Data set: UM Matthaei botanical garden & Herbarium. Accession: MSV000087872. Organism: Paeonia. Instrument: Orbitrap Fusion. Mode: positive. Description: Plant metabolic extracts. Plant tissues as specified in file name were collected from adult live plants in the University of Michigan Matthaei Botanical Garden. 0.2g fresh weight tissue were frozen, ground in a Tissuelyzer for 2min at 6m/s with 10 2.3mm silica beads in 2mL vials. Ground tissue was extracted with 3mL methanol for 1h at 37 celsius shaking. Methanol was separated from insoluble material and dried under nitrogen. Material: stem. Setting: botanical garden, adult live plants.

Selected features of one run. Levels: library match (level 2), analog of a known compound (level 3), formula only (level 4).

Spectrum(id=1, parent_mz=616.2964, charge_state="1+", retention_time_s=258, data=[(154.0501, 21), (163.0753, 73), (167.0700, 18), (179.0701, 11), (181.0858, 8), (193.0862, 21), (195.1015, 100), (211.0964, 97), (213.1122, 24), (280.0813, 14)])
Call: Ion formula C29H46NO13+; adduct and structure open. Estimated probability 1.00.
Assigned peaks: 154.0501: C7H8NO3+; 163.0753: C10H11O2+; 167.0700: C9H11O3+; 179.0701: C10H11O3+; 181.0858: C10H13O3+; 193.0862: C11H13O3+; 195.1015: C11H15O3+; 211.0964: C11H15O4+; 213.1122: C11H17O4+; 280.0813: C13H14NO6+

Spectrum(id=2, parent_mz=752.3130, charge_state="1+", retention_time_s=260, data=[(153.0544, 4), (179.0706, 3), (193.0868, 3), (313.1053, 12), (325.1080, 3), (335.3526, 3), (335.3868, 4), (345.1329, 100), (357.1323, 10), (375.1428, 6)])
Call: Ion C36H50NO16+, likely [M+NH4]+ of C36H46O16; structure open. Estimated probability 0.93.
Assigned peaks: 345.1329: C19H21O6+; 357.1323: C20H21O6+; 375.1428: C20H23O7+

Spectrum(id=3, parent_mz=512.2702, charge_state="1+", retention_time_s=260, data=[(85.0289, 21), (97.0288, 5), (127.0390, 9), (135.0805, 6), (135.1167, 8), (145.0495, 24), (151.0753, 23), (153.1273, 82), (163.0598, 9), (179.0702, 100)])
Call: Ion C22H42NO12+, likely [M+NH4]+ of C22H38O12; structure open. Estimated probability 0.91.
Assigned peaks: 85.0289: C4H5O2+; 97.0288: C5H5O2+; 127.0390: C6H7O3+; 135.0805: C9H11O+; 135.1167: C10H15+; 145.0495: C6H9O4+; 151.0753: C9H11O2+; 153.1273: C10H17O+; 163.0598: C6H11O5+; 179.0702: C10H11O3+

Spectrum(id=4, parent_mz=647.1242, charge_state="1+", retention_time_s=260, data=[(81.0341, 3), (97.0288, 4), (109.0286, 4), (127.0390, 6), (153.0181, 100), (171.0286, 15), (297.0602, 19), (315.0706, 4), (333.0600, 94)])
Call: Ion formula C29H27O17+; adduct and structure open. Class: Flavonoids. Estimated probability 1.00.
Assigned peaks: 109.0286: C6H5O2+; 127.0390: C6H7O3+; 153.0181: C7H5O4+; 171.0286: C7H7O5+; 297.0602: C13H13O8+; 315.0706: C13H15O9+; 333.0600: C16H13O8+

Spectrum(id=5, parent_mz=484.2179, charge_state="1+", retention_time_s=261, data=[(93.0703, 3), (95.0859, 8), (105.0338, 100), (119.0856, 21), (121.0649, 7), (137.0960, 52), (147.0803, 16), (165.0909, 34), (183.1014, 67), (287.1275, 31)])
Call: Ion C23H34NO10+, likely [M+NH4]+ of C23H30O10; structure open. Class: Prenol lipids. Estimated probability 0.99.
Chance of each structure for C23H30O10 [M+NH4]+: CC12CC(O)C3CC1(OC1OC(CO)C(O)C(O)C1O)C3(COC(=O)c1ccccc1)CO2 (0.07); O=CC1(C=COC2OC(CO)C(O)C(O)C2O)CCC(COC(=O)c2ccccc2)CC1O (in silico) (0.03); not listed (0.90)
Assigned peaks: 95.0859: C7H11+; 105.0338: C7H5O+; 119.0856: C9H11+; 121.0649: C8H9O+; 137.0960: C9H13O+; 147.0803: C10H11O+; 165.0909: C10H13O2+; 183.1014: C10H15O3+; 287.1275: C17H19O4+ (loss of C6H15NO6)

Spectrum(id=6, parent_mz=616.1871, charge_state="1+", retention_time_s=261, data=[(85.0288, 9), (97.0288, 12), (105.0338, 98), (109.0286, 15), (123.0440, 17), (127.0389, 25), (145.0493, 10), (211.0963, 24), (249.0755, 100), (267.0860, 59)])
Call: Ion C26H34NO16+, likely [M+NH4]+ of C26H30O16; structure open. Estimated probability 0.98.
Chance of each structure for C26H30O16 [M+NH4]+: O=C(OCC1OC(OCC2OC(OC(=O)c3cc(O)c(O)c(O)c3)C(O)C(O)C2O)C(O)C(O)C1O)c1ccccc1 (in silico) (0.11); not listed (0.89)
Assigned peaks: 85.0288: C4H5O2+; 97.0288: C5H5O2+; 105.0338: C7H5O+; 109.0286: C6H5O2+; 123.0440: C7H7O2+; 127.0389: C6H7O3+; 145.0493: C6H9O4+; 211.0963: C11H15O4+; 249.0755: C13H13O5+; 267.0860: C13H15O6+

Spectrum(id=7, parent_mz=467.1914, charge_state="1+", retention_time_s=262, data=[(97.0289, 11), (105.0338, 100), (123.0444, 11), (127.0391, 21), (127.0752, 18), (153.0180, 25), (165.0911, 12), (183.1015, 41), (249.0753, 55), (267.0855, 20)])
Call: Ion formula C23H31O10+; adduct and structure open. Class: Prenol lipids. Estimated probability 0.98.
Assigned peaks: 97.0289: C5H5O2+; 105.0338: C7H5O+; 123.0444: C7H7O2+; 127.0391: C6H7O3+; 127.0752: C7H11O2+; 153.0180: C7H5O4+; 165.0911: C10H13O2+; 183.1015: C10H15O3+; 249.0753: C13H13O5+; 267.0855: C13H15O6+

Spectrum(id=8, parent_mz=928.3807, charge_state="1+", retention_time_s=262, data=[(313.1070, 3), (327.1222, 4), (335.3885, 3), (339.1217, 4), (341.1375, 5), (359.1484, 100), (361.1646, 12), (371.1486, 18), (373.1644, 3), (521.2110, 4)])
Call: Ion C43H62NO21+, likely [M+NH4]+ of C43H58O21; structure open. Class: 2-arylbenzofuran flavonoids. Estimated probability 0.90.
Assigned peaks: 339.1217: C20H19O5+; 341.1375: C20H21O5+; 359.1484: C20H23O6+; 361.1646: C20H25O6+; 371.1486: C21H23O6+

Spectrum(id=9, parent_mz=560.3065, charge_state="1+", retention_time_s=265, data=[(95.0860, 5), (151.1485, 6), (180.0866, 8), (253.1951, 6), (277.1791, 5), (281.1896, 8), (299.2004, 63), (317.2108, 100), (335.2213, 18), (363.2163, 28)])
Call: Ion C27H46NO11+, likely [M+NH4]+ of C27H42O11; structure open. Estimated probability 0.96.
Assigned peaks: 95.0860: C7H11+; 151.1485: C11H19+; 180.0866: C6H14NO5+; 253.1951: C19H25+; 277.1791: C17H25O3+; 281.1896: C20H25O+; 299.2004: C20H27O2+; 317.2108: C20H29O3+; 335.2213: C20H31O4+; 363.2163: C21H31O5+ (loss of C6H15NO6)

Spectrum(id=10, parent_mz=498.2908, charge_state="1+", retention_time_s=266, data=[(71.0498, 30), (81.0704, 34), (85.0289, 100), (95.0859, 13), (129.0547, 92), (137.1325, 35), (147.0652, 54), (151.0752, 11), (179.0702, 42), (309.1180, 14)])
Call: Ion C22H44NO11+, likely [M+NH4]+ of C22H40O11; structure open. Class: Fatty Acyls. Estimated probability 0.96.
Assigned peaks: 71.0498: C4H7O+; 81.0704: C6H9+; 85.0289: C4H5O2+; 95.0859: C7H11+; 129.0547: C6H9O3+; 137.1325: C10H17+; 147.0652: C6H11O4+; 151.0752: C9H11O2+; 179.0702: C10H11O3+; 309.1180: C12H21O9+ (loss of C10H23NO2)

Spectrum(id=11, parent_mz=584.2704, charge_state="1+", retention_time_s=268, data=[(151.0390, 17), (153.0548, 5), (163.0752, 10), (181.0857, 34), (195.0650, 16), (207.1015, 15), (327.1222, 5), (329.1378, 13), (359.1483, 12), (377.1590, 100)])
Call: Ion C28H42NO12+, likely [M+NH4]+ of C28H38O12; structure open. Estimated probability 0.95.
Assigned peaks: 151.0390: C8H7O3+; 153.0548: C8H9O3+; 163.0752: C10H11O2+; 181.0857: C10H13O3+; 195.0650: C10H11O4+; 207.1015: C12H15O3+; 329.1378: C19H21O5+; 359.1483: C20H23O6+; 377.1590: C20H25O7+

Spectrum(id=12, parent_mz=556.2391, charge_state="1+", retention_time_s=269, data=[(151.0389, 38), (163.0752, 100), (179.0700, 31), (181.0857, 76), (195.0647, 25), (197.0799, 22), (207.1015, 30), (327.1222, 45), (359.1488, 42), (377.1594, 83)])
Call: Ion C26H38NO12+, likely [M+NH4]+ of C26H34O12; structure open. Class: Lignan glycosides. Estimated probability 0.94.
Assigned peaks: 151.0389: C8H7O3+; 163.0752: C10H11O2+; 179.0700: C10H11O3+; 181.0857: C10H13O3+; 195.0647: C10H11O4+; 207.1015: C12H15O3+; 359.1488: C20H23O6+ (loss of C6H15NO6); 377.1594: C20H25O7+ (loss of C6H13NO5)

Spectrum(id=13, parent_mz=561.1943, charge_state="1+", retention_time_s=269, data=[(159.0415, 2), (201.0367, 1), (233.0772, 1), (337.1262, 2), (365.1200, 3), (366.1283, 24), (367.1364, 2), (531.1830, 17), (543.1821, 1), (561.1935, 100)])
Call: Ion C26H34NaO12+, likely [M+Na]+ of C26H34O12; structure open. Estimated probability 0.94.
Chance of each structure for C26H34O12 [M+Na]+: COc1cc(C(=O)C(CO)Oc2ccc(CCCOC3OC(CO)C(O)C(O)C3O)cc2OC)ccc1O (in silico) (0.14); not listed (0.86)
Assigned peaks: 159.0415: C8H8NaO2+; 337.1262: C15H22NaO7+; 365.1200: C16H22NaO8+ (loss of C10H12O4); 366.1283: C16H23NaO8+•; 367.1364: C16H24NaO8+ (loss of C10H10O4); 531.1830: C25H32NaO11+ (loss of CH2O); 543.1821: C26H32NaO11+ (loss of H2O); 561.1935: precursor

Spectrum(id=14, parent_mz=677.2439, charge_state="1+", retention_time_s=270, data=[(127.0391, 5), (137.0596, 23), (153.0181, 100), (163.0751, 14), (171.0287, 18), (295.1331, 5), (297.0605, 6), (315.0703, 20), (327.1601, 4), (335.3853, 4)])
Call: Ion formula C33H41O15+; adduct and structure open. Class: Lignan glycosides. Estimated probability 1.00.
Assigned peaks: 127.0391: C6H7O3+; 137.0596: C8H9O2+; 153.0181: C7H5O4+; 163.0751: C10H11O2+; 171.0287: C7H7O5+; 295.1331: C19H19O3+; 297.0605: C13H13O8+; 315.0703: C13H15O9+

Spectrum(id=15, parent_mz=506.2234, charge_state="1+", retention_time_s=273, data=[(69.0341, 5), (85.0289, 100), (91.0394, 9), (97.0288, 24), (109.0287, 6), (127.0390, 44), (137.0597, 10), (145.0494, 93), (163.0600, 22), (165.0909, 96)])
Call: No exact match. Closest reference: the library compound, C=CCc1ccc(OC2OC(COC3OC(CO)C(O)C(O)C3O)C(O)C(O)C2O)c(O)c1 ([M+NH4]+ 492.2076), shifted by +14.0157 (+CH2). Ion C22H36NO12+, neutral C22H32O12. Reads as one more CH2 (methylated form or homolog). Treat the relationship as a lead only.
Assigned peaks: 69.0341: C4H5O+; 85.0289: C4H5O2+; 91.0394: C3H7O3+; 97.0288: C5H5O2+; 109.0287: C6H5O2+; 127.0390: C6H7O3+; 137.0597: C8H9O2+; 145.0494: C6H9O4+; 163.0600: C6H11O5+; 165.0909: C10H13O2+

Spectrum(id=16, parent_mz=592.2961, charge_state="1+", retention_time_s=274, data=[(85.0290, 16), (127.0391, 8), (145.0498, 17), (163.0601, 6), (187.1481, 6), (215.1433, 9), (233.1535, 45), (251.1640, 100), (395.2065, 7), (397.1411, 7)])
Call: Ion C27H46NO13+, likely [M+NH4]+ of C27H42O13; structure open. Class: Prenol lipids. Estimated probability 0.95.
Assigned peaks: 85.0290: C4H5O2+; 127.0391: C6H7O3+; 145.0498: C6H9O4+; 163.0601: C6H11O5+; 187.1481: C14H19+; 215.1433: C15H19O+; 233.1535: C15H21O2+; 251.1640: C15H23O3+; 395.2065: C21H31O7+ (loss of C6H15NO6)

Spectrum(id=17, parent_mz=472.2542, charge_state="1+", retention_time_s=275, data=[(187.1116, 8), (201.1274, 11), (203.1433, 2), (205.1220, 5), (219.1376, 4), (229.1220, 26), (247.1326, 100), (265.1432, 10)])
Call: Ion C23H38NO9+, likely [M+NH4]+ of C23H34O9; structure open. Class: Prenol lipids. Estimated probability 0.97.
Assigned peaks: 187.1116: C13H15O+; 201.1274: C14H17O+; 205.1220: C13H17O2+; 219.1376: C14H19O2+; 229.1220: C15H17O2+; 247.1326: C15H19O3+; 265.1432: C15H21O4+

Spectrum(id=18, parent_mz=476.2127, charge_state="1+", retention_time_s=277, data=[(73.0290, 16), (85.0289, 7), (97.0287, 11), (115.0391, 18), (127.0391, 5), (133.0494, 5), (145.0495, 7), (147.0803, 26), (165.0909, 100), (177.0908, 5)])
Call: Ion C21H34NO11+, likely [M+NH4]+ of C21H30O11; structure open. Class: Organooxygen compounds. Estimated probability 0.96.
Chance of each structure for C21H30O11 [M+NH4]+: Gein, C=CCc1ccc(OC2OC(COC3OCC(O)C(O)C3O)C(O)C(O)C2O)c(OC)c1 (0.44); not listed (0.56)
Assigned peaks: 73.0290: C3H5O2+; 85.0289: C4H5O2+; 97.0287: C5H5O2+; 115.0391: C5H7O3+; 127.0391: C6H7O3+; 133.0494: C5H9O4+; 145.0495: C6H9O4+; 147.0803: C10H11O+; 165.0909: C10H13O2+; 177.0908: C11H13O2+

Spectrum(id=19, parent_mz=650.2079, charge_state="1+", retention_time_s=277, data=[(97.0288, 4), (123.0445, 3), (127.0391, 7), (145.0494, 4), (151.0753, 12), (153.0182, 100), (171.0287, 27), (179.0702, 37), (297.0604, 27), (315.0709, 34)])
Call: [M+NH4]+ of Galloylpaeoniflorin (C30H32O15); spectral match. CC12CC3(O)OC(O1)C1(COC(=O)c4ccccc4)C3CC21OC1OC(COC(=O)c2cc(O)c(O)c(O)c2)C(O)C(O)C1O Isomers are not excluded. (Lipids and lipid-like molecules / Prenol lipids).
Assigned peaks: 127.0391: C6H7O3+; 145.0494: C6H9O4+; 151.0753: C9H11O2+; 153.0182: C7H5O4+; 171.0287: C7H7O5+; 179.0702: C10H11O3+; 297.0604: C13H13O8+; 315.0709: C13H15O9+

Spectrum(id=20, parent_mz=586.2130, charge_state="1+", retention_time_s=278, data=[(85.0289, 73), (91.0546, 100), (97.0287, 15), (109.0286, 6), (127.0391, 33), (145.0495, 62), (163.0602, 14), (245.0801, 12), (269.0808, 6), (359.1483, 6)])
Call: Ion C26H36NO14+, likely [M+NH4]+ of C26H32O14; structure open. Estimated probability 0.99.
Assigned peaks: 85.0289: C4H5O2+; 91.0546: C7H7+; 97.0287: C5H5O2+; 109.0286: C6H5O2+; 127.0391: C6H7O3+; 145.0495: C6H9O4+; 163.0602: C6H11O5+; 245.0801: C14H13O4+; 269.0808: C16H13O4+; 359.1483: C20H23O6+

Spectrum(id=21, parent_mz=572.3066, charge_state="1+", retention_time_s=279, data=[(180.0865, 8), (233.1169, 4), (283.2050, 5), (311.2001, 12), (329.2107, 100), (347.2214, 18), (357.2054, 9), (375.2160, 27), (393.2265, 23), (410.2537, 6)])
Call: Ion C28H46NO11+, likely [M+NH4]+ of C28H42O11; structure open. Estimated probability 0.98.
Assigned peaks: 180.0865: C6H14NO5+; 233.1169: C14H17O3+; 283.2050: C20H27O+; 311.2001: C21H27O2+; 329.2107: C21H29O3+; 347.2214: C21H31O4+; 375.2160: C22H31O5+ (loss of C6H15NO6); 393.2265: C22H33O6+ (loss of C6H13NO5); 410.2537: C22H36NO6+ (loss of C6H10O5)

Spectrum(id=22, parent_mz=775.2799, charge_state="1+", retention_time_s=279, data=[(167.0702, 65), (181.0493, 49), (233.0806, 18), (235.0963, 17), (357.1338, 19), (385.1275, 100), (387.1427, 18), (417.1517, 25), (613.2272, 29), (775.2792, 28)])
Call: Ion formula C38H47O17+; adduct and structure open. Class: Lignan glycosides. Estimated probability 0.97.
Assigned peaks: 167.0702: C9H11O3+; 181.0493: C9H9O4+; 233.0806: C13H13O4+; 235.0963: C13H15O4+; 357.1338: C20H21O6+; 385.1275: C21H21O7+; 387.1427: C21H23O7+; 613.2272: C32H37O12+ (loss of C6H10O5); 775.2792: precursor

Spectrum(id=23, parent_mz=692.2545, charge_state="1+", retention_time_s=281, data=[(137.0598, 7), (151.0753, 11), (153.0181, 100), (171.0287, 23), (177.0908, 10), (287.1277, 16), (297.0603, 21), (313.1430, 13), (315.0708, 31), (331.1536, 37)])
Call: Ion C33H42NO15+, likely [M+NH4]+ of C33H38O15; structure open. Class: 2-arylbenzofuran flavonoids. Estimated probability 0.99.
Assigned peaks: 137.0598: C8H9O2+; 151.0753: C9H11O2+; 153.0181: C7H5O4+; 171.0287: C7H7O5+; 177.0908: C11H13O2+; 287.1277: C17H19O4+; 297.0603: C13H13O8+; 313.1430: C19H21O4+; 315.0708: C13H15O9+; 331.1536: C19H23O5+

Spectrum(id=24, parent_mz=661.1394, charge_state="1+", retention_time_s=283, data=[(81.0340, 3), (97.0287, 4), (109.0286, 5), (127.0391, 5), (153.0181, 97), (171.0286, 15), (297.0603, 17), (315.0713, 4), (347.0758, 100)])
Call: Ion formula C30H29O17+; adduct and structure open. Class: Flavonoids. Estimated probability 0.98.
Assigned peaks: 97.0287: C5H5O2+; 109.0286: C6H5O2+; 127.0391: C6H7O3+; 153.0181: C7H5O4+; 171.0286: C7H7O5+; 297.0603: C13H13O8+; 347.0758: C17H15O8+

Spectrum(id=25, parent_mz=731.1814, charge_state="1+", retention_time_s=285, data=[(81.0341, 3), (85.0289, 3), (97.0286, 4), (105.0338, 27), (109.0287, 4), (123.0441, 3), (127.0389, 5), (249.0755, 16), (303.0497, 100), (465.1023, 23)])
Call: Ion C34H35O18+, likely [M+H]+ of C34H34O18; structure open. Class: Flavonoids. Estimated probability 0.97.
Assigned peaks: 105.0338: C7H5O+; 109.0287: C6H5O2+; 127.0389: C6H7O3+; 249.0755: C13H13O5+; 303.0497: C15H11O7+; 465.1023: C21H21O12+

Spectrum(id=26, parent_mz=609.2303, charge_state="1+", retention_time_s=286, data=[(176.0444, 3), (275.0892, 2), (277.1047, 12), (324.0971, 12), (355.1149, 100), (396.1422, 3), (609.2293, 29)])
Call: Ion C31H38NaO11+, likely [M+Na]+ of C31H38O11; structure open. Estimated probability 0.97.
Assigned peaks: 277.1047: C13H18NaO5+; 324.0971: C17H17NaO5+•; 355.1149: C18H20NaO6+; 609.2293: precursor

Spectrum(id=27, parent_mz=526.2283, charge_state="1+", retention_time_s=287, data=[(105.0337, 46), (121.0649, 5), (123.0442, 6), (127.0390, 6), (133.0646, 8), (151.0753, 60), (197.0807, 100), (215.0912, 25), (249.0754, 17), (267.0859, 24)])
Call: Ion C25H36NO11+, likely [M+NH4]+ of C25H32O11; structure open. Class: Prenol lipids. Estimated probability 0.92.
Assigned peaks: 105.0337: C7H5O+; 121.0649: C8H9O+; 123.0442: C7H7O2+; 127.0390: C6H7O3+; 133.0646: C9H9O+; 151.0753: C9H11O2+; 197.0807: C10H13O4+; 215.0912: C10H15O5+; 249.0754: C13H13O5+; 267.0859: C13H15O6+

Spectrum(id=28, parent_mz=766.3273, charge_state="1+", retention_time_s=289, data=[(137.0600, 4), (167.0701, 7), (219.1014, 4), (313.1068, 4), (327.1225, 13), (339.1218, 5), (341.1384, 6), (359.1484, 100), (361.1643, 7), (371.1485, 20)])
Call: Ion C37H52NO16+, likely [M+NH4]+ of C37H48O16; structure open. Class: 2-arylbenzofuran flavonoids. Estimated probability 0.97.
Assigned peaks: 167.0701: C9H11O3+; 327.1225: C19H19O5+; 339.1218: C20H19O5+; 341.1384: C20H21O5+; 359.1484: C20H23O6+; 361.1643: C20H25O6+; 371.1485: C21H23O6+

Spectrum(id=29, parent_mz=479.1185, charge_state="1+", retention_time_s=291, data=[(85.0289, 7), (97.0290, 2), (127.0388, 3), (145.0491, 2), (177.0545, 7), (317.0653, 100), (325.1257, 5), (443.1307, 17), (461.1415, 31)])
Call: Ion formula C22H23O12+; adduct and structure open. Class: Flavonoids. Estimated probability 1.00.
Assigned peaks: 85.0289: C4H5O2+; 177.0545: C10H9O3+; 317.0653: C16H13O7+ (loss of C6H10O5)

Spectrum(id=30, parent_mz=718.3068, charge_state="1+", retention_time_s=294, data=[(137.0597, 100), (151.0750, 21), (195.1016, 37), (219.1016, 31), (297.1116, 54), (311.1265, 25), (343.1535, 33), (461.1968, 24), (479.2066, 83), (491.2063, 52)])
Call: Ion C36H48NO14+, likely [M+NH4]+ of C36H44O14; structure open. Estimated probability 0.97.
Assigned peaks: 137.0597: C8H9O2+; 151.0750: C9H11O2+; 195.1016: C11H15O3+; 219.1016: C13H15O3+; 297.1116: C18H17O4+; 311.1265: C19H19O4+; 343.1535: C20H23O5+; 461.1968: C28H29O6+; 479.2066: C28H31O7+; 491.2063: C29H31O7+
